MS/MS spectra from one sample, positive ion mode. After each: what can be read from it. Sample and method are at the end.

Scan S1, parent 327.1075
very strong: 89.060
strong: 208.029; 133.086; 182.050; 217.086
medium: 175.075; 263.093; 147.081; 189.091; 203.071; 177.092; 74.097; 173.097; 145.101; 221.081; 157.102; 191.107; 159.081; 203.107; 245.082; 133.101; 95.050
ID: Likely formula C15H18O8 ([M+H]+, ion C15H19O8+). It comes off at 185 s.
Peaks:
  89.060 C4H9O2+
  95.050 C6H7O+
  133.086 C6H13O3+
  133.101 C10H13+
  145.101 C11H13+
  147.081 C10H11O+
  157.102 C12H13+
  159.081 C11H11O+
  173.097 C12H13O+
  175.075 C11H11O2+
  177.092 C11H13O2+
  191.107 C12H15O2+
  203.071 C12H11O3+
  203.107 C13H15O2+
  217.086 C13H13O3+
  221.081 C12H13O4+
  245.082 C14H13O4+ loss of CH6O4
  263.093 C14H15O5+ loss of CH2O2 + H2O

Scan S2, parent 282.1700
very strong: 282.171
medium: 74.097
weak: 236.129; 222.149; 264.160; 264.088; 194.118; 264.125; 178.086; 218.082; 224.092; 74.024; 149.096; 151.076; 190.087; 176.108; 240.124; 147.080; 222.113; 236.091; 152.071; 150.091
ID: Likely formula C15H23NO4 ([M+H]+, ion C15H24NO4+). It comes off at 86 s.
Peaks:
  74.024 C2H4NO2+
  74.097 C4H12N+
  147.080 C10H11O+
  149.096 C10H13O+
  150.091 C9H12NO+
  151.076 C9H11O2+
  152.071 C8H10NO2+
  176.108 C11H14NO+
  178.086 C10H12NO2+
  194.118 C11H16NO2+ loss of C4H8O2
  222.113 C12H16NO3+ loss of C3H8O
  222.149 C13H20NO2+ loss of C2H4O2
  224.092 C11H14NO4+ loss of C4H10
  236.129 C13H18NO3+ loss of C2H6O
  240.124 C12H18NO4+ loss of C3H6
  264.160 C15H22NO3+ loss of H2O
  282.171 C15H24NO4+ (precursor)

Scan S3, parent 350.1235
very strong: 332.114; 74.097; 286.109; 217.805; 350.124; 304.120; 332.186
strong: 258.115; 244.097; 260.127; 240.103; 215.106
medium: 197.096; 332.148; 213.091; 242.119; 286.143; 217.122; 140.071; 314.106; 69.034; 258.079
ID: Ion formula C17H20NO7+; adduct and structure open. It comes off at 162 s.
Peaks:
  69.034 C4H5O+
  74.097 C4H12N+
  140.071 C7H10NO2+
  197.096 C14H13O+
  213.091 C14H13O2+
  240.103 C15H14NO2+
  242.119 C15H16NO2+
  244.097 C14H14NO3+
  286.109 C16H16NO4+ loss of CH2O2 + H2O
  304.120 C16H18NO5+ loss of CH2O2
  332.114 C17H18NO6+ loss of H2O
  350.124 C17H20NO7+ (precursor)

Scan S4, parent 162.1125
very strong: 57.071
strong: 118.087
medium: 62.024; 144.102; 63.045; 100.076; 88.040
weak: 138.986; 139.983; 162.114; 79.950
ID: Ion formula C7H16NO3+; adduct and structure open. Class: Carboxylic acids and derivatives. It comes off at 196 s.
Peaks:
  57.071 C4H9+
  62.024 CH4NO2+
  63.045 C2H7O2+ loss of C5H9NO
  88.040 C3H6NO2+ loss of C4H10O
  100.076 C5H10NO+ loss of C2H6O2
  118.087 C5H12NO2+ loss of C2H4O
  144.102 C7H14NO2+ loss of H2O
  162.114 C7H16NO3+ (precursor)

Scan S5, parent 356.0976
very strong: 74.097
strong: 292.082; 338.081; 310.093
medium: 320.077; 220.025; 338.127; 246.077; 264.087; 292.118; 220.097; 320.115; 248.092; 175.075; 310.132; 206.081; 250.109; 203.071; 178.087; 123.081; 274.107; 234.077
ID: Likely formula C15H17NO9 ([M+H]+, ion C15H18NO9+). It comes off at 106 s.
Candidates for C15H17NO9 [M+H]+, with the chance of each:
  O=C(O)CC(O)(CC(=O)NC(Cc1ccc(O)cc1)C(=O)O)C(=O)O (in silico): 11%
  O=C(O)CC(O)(CC(=O)O)C(=O)NC(Cc1ccc(O)cc1)C(=O)O (in silico): 7%
  C=C(OC1C=CC=C(C(=O)O)C1O)C(=O)NC(CCC(=O)O)C(=O)O: 3%
  something else: 79%
Peaks:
  74.097 C4H12N+
  123.081 C8H11O+
  175.075 C11H11O2+
  178.087 C10H12NO2+
  203.071 C12H11O3+
  206.081 C11H12NO3+
  220.025 C10H6NO5+
  220.097 C12H14NO3+
  234.077 C12H12NO4+
  246.077 C13H12NO4+
  248.092 C13H14NO4+
  250.109 C13H16NO4+
  264.087 C13H14NO5+ loss of C2H4O4
  292.082 C14H14NO6+ loss of CH2O2 + H2O
  310.093 C14H16NO7+ loss of CH2O2
  320.077 C15H14NO7+ loss of 2 H2O

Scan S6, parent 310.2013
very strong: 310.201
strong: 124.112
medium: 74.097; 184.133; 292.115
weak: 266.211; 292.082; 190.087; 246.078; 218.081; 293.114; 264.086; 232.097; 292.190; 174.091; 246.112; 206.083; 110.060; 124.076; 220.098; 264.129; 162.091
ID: Ion formula C17H28NO4+; adduct and structure open. It comes off at 102 s.
Peaks:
  74.097 C4H12N+
  110.060 C6H8NO+
  124.076 C7H10NO+
  124.112 C8H14N+
  184.133 C10H18NO2+
  266.211 C16H28NO2+ loss of CO2
  310.201 C17H28NO4+ (precursor)

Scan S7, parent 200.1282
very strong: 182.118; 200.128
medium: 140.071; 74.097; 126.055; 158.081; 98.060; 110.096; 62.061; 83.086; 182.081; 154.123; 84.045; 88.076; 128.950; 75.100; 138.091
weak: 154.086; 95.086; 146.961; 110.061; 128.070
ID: Ion formula C10H18NO3+; adduct and structure open. It comes off at 96 s.
Peaks:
  62.061 C2H8NO+
  74.097 C4H12N+
  83.086 C6H11+
  84.045 C4H6NO+
  88.076 C4H10NO+
  95.086 C7H11+
  98.060 C5H8NO+
  110.061 C6H8NO+ loss of C4H10O2
  110.096 C7H12N+ loss of C3H6O3
  126.055 C6H8NO2+ loss of C4H10O
  128.070 C6H10NO2+ loss of C4H8O
  138.091 C8H12NO+ loss of C2H6O2
  140.071 C7H10NO2+ loss of C3H8O
  154.086 C8H12NO2+ loss of C2H6O
  154.123 C9H16NO+ loss of CH2O2
  158.081 C7H12NO3+ loss of C3H6
  182.118 C10H16NO2+ loss of H2O
  200.128 C10H18NO3+ (precursor)

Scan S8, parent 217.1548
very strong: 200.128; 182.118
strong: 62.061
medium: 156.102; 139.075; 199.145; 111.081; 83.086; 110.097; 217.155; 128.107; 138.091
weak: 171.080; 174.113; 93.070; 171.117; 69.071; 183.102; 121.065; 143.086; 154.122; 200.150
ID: Likely formula C10H20N2O3 ([M+H]+, ion C10H21N2O3+). It comes off at 94 s.
Candidates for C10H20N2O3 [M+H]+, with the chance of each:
  N'-(2-hydroxyethyl)octanediamide, NC(=O)CCCCCCC(=O)NCCO: 10%
  something else: 90%
Peaks:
  62.061 C2H8NO+
  83.086 C6H11+
  110.097 C7H12N+
  111.081 C7H11O+
  128.107 C7H14NO+ loss of C3H7NO2
  138.091 C8H12NO+ loss of C2H9NO2
  139.075 C8H11O2+ loss of C2H10N2O
  156.102 C8H14NO2+ loss of C2H7NO
  182.118 C10H16NO2+ loss of H2O + NH3
  199.145 C10H19N2O2+ loss of H2O
  200.128 C10H18NO3+ loss of NH3
  217.155 C10H21N2O3+ (precursor)

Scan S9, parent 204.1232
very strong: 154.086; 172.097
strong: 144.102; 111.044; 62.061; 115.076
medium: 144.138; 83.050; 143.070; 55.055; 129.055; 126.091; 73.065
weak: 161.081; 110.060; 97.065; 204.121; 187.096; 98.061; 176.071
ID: Ion formula C9H18NO4+; adduct and structure open. It comes off at 125 s.
Peaks:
  55.055 C4H7+
  62.061 C2H8NO+
  73.065 C4H9O+
  83.050 C5H7O+
  111.044 C6H7O2+ loss of C3H11NO2
  115.076 C6H11O2+ loss of C3H7NO2
  126.091 C7H12NO+ loss of C2H6O3
  129.055 C6H9O3+ loss of C3H9NO
  143.070 C7H11O3+ loss of C2H7NO
  144.102 C7H14NO2+ loss of C2H4O2
  154.086 C8H12NO2+ loss of CH6O2
  161.081 C7H13O4+ loss of C2H5N
  172.097 C8H14NO3+ loss of CH4O
  204.121 C9H18NO4+ (precursor)

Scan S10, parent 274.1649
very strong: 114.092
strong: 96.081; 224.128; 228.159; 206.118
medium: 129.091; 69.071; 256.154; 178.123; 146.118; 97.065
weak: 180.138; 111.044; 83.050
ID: Ion formula C13H24NO5+; adduct and structure open. Class: Fatty Acyls. It comes off at 252 s.
Peaks:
  69.071 C5H9+
  96.081 C6H10N+
  97.065 C6H9O+
  114.092 C6H12NO+
  129.091 C7H13O2+
  146.118 C7H16NO2+
  178.123 C11H16NO+ loss of C2H8O4
  206.118 C12H16NO2+ loss of CH8O3
  224.128 C12H18NO3+ loss of CH6O2
  228.159 C12H22NO3+ loss of CH2O2
  256.154 C13H22NO4+ loss of H2O

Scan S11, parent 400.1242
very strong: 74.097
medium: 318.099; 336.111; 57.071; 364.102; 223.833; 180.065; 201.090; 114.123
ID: Unknown. It comes off at 99 s.

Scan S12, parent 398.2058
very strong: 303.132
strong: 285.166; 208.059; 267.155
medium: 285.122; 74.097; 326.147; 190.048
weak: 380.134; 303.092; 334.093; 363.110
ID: Unassigned. It comes off at 118 s.

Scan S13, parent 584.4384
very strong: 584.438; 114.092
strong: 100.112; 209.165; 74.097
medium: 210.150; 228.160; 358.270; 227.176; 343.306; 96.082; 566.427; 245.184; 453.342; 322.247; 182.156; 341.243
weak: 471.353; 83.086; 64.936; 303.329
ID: Likely formula C30H57N5O6 ([M+H]+, ion C30H58N5O6+). Class: Fatty Acyls. It comes off at 204 s.
Peaks:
  74.097 C4H12N+
  83.086 C6H11+
  96.082 C6H10N+
  100.112 C6H14N+
  114.092 C6H12NO+
  209.165 C12H21N2O+
  210.150 C12H20NO2+
  227.176 C12H23N2O2+
  228.160 C12H22NO3+
  341.243 C16H31N5O3+•
  584.438 C30H58N5O6+ (precursor)

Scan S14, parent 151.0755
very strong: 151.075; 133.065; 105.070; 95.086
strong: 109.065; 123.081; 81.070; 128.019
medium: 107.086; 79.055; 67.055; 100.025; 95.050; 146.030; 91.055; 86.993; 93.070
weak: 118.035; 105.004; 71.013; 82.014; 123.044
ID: Ion formula C9H11O2+; adduct and structure open. It comes off at 206 s.
Peaks:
  67.055 C5H7+ loss of C4H4O2
  71.013 C3H3O2+ loss of C6H8
  79.055 C6H7+ loss of C3H4O2
  81.070 C6H9+ loss of C3H2O2
  91.055 C7H7+ loss of C2H4O2
  93.070 C7H9+ loss of C2H2O2
  95.050 C6H7O+ loss of C3H4O
  95.086 C7H11+ loss of C2O2
  105.070 C8H9+ loss of CH2O2
  107.086 C8H11+ loss of CO2
  109.065 C7H9O+ loss of C2H2O
  123.044 C7H7O2+ loss of C2H4
  123.081 C8H11O+ loss of CO
  133.065 C9H9O+ loss of H2O
  151.075 C9H11O2+ (precursor)

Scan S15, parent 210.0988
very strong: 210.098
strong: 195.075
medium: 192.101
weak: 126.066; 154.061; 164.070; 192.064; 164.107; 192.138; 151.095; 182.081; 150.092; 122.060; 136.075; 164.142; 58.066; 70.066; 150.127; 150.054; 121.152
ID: Likely formula C8H11N5O2 ([M+H]+, ion C8H12N5O2+). Class: Imidazopyrimidines. It comes off at 64 s.
Candidates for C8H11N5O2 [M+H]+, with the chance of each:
  8-hydroxy-6-imino-1,3,9-trimethylpurin-2-one, Cn1c(=N)c2nc(O)n(C)c2n(C)c1=O: 8%
  2-amino-6-methoxy-7,9-dimethylpurin-8-one, COc1nc(N)nc2c1n(C)c(=O)n2C: 6%
  8-Aminocaffeine, Cn1c(=O)c2c(nc(N)n2C)n(C)c1=O: 4%
  Cn1c(=O)c2c(nc(O)n2C)n(C)c1=N (in silico): 3%
  something else: 79%
Peaks:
  58.066 C3H8N+
  70.066 C4H8N+
  126.066 C5H8N3O+ loss of C3H4N2O
  154.061 C6H8N3O2+ loss of C2H4N2
  164.070 C7H8N4O+•
  195.075 C7H9N5O2+•
  210.098 C8H12N5O2+ (precursor)

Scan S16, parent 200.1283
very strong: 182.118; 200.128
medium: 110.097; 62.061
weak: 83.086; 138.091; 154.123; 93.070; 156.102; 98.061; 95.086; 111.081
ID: Ion formula C10H18NO3+; adduct and structure open. It comes off at 148 s.
Peaks:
  62.061 C2H8NO+
  83.086 C6H11+
  93.070 C7H9+
  110.097 C7H12N+ loss of C3H6O3
  138.091 C8H12NO+ loss of C2H6O2
  154.123 C9H16NO+ loss of CH2O2
  182.118 C10H16NO2+ loss of H2O
  200.128 C10H18NO3+ (precursor)

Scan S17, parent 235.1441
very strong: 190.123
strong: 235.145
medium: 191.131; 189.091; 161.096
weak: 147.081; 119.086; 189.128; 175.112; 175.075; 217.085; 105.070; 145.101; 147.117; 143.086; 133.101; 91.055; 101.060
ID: Likely formula C13H18N2O2 ([M+H]+, ion C13H19N2O2+). It comes off at 250 s.
Peaks:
  119.086 C9H11+
  147.081 C10H11O+ loss of C3H8N2O
  161.096 C11H13O+ loss of C2H6N2O
  189.091 C12H13O2+ loss of CH6N2
  190.123 C12H16NO+ loss of CH3NO
  191.131 C12H17NO+•
  235.145 C13H19N2O2+ (precursor)

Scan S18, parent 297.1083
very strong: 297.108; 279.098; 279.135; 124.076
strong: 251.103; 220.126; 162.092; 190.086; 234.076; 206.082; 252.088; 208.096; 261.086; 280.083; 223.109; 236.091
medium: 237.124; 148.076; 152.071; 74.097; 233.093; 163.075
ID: Ion formula C13H17N2O6+; adduct and structure open. It comes off at 83 s.
Candidates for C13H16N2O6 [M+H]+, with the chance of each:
  NC(=O)CC(NC(Cc1ccc(O)cc1)C(=O)O)C(=O)O: 20%
  NC(Cc1ccc(O)cc1C(=O)C(N)CC(=O)O)C(=O)O: 4%
  something else: 76%
Peaks:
  74.097 C4H12N+
  124.076 C7H10NO+
  148.076 C9H10NO+
  152.071 C8H10NO2+
  162.092 C10H12NO+
  163.075 C10H11O2+
  190.086 C11H12NO2+
  206.082 C11H12NO3+ loss of C2H5NO3
  223.109 C11H15N2O3+ loss of C2H2O3
  233.093 C12H13N2O3+ loss of CH2O2 + H2O
  234.076 C12H12NO4+ loss of CH5NO2
  251.103 C12H15N2O4+ loss of CH2O2
  252.088 C12H14NO5+ loss of CH3NO
  279.098 C13H15N2O5+ loss of H2O
  297.108 C13H17N2O6+ (precursor)

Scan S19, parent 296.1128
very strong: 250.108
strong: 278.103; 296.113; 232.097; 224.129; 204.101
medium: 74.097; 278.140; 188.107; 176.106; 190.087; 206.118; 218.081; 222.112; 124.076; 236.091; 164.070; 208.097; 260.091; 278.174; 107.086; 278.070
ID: Ion formula C14H18NO6+; adduct and structure open. It comes off at 154 s.
Peaks:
  74.097 C4H12N+
  107.086 C8H11+
  124.076 C7H10NO+
  188.107 C12H14NO+
  190.087 C11H12NO2+
  206.118 C12H16NO2+ loss of C2H2O4
  208.097 C11H14NO3+ loss of C3H4O3
  222.112 C12H16NO3+ loss of C2H2O3
  224.129 C12H18NO3+ loss of C2O3
  232.097 C13H14NO3+ loss of CH2O2 + H2O
  250.108 C13H16NO4+ loss of CH2O2
  278.103 C14H16NO5+ loss of H2O
  296.113 C14H18NO6+ (precursor)

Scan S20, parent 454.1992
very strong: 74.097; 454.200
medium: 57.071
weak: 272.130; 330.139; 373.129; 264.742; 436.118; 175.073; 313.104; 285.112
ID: Not annotated. It comes off at 207 s.

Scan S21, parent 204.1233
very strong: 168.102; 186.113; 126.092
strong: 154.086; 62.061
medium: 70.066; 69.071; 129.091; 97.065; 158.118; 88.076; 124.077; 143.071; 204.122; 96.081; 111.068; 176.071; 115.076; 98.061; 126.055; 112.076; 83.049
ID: Ion formula C9H18NO4+; adduct and structure open. It comes off at 103 s.
Peaks:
  62.061 C2H8NO+
  69.071 C5H9+
  70.066 C4H8N+
  83.049 C5H7O+
  88.076 C4H10NO+
  96.081 C6H10N+
  97.065 C6H9O+
  98.061 C5H8NO+
  112.076 C6H10NO+ loss of C3H8O3
  115.076 C6H11O2+ loss of C3H7NO2
  124.077 C7H10NO+ loss of C2H8O3
  126.055 C6H8NO2+ loss of C3H10O2
  126.092 C7H12NO+ loss of C2H6O3
  129.091 C7H13O2+ loss of C2H5NO2
  143.071 C7H11O3+ loss of C2H7NO
  154.086 C8H12NO2+ loss of CH6O2
  158.118 C8H16NO2+ loss of CH2O2
  168.102 C9H14NO2+ loss of 2 H2O
  186.113 C9H16NO3+ loss of H2O
  204.122 C9H18NO4+ (precursor)

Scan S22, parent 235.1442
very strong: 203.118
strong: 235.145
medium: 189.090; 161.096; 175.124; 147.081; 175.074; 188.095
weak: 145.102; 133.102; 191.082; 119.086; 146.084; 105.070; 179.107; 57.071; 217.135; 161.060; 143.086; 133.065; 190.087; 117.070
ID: Ion formula C13H19N2O2+; adduct and structure open. It comes off at 137 s.
Peaks:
  105.070 C8H9+
  119.086 C9H11+
  133.102 C10H13+
  145.102 C11H13+ loss of C2H6N2O2
  147.081 C10H11O+ loss of C3H8N2O
  161.096 C11H13O+ loss of C2H6N2O
  175.124 C11H15N2+ loss of C2H4O2
  191.082 C10H11N2O2+ loss of C3H8
  203.118 C12H15N2O+ loss of CH4O
  235.145 C13H19N2O2+ (precursor)

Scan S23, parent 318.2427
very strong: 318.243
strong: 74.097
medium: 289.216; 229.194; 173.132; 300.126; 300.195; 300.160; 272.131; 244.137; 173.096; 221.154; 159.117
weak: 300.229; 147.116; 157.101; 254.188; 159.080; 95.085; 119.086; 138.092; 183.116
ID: Ion formula C20H32NO2+; adduct and structure open. It comes off at 241 s.
Peaks:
  74.097 C4H12N+
  95.085 C7H11+
  119.086 C9H11+
  138.092 C8H12NO+
  147.116 C11H15+
  157.101 C12H13+
  159.117 C12H15+
  173.096 C12H13O+
  173.132 C13H17+
  221.154 C14H21O2+ loss of C6H11N
  289.216 C19H29O2+ loss of CH3N
  318.243 C20H32NO2+ (precursor)

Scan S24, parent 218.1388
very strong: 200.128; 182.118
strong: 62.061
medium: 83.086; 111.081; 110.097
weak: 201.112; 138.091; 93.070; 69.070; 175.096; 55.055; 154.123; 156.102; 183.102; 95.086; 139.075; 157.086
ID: Ion formula C10H20NO4+; adduct and structure open. It comes off at 149 s.
Peaks:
  62.061 C2H8NO+
  83.086 C6H11+
  110.097 C7H12N+
  111.081 C7H11O+
  138.091 C8H12NO+ loss of C2H8O3
  182.118 C10H16NO2+ loss of 2 H2O
  200.128 C10H18NO3+ loss of H2O
  201.112 C10H17O4+ loss of NH3

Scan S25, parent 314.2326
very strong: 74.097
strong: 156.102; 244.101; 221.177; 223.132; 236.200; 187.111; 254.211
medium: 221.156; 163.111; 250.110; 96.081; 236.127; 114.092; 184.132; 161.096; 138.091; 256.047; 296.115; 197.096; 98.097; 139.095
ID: Ion formula C17H32NO4+; adduct and structure open. It comes off at 227 s.
Peaks:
  74.097 C4H12N+
  96.081 C6H10N+
  98.097 C6H12N+
  114.092 C6H12NO+
  138.091 C8H12NO+
  156.102 C8H14NO2+
  161.096 C11H13O+
  163.111 C11H15O+
  221.177 C14H23NO+•

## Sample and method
Source given for the study: environmental samples
Mass spectrometer: Q Exactive HF
Preparation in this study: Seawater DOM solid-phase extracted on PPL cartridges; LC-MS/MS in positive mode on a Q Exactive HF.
Sample: method: LC-MS/MS positive mode, Q Exactive HF; material: seawater dissolved organic matter; setting: incubation experiment E1; extract: PPL solid-phase extraction
Data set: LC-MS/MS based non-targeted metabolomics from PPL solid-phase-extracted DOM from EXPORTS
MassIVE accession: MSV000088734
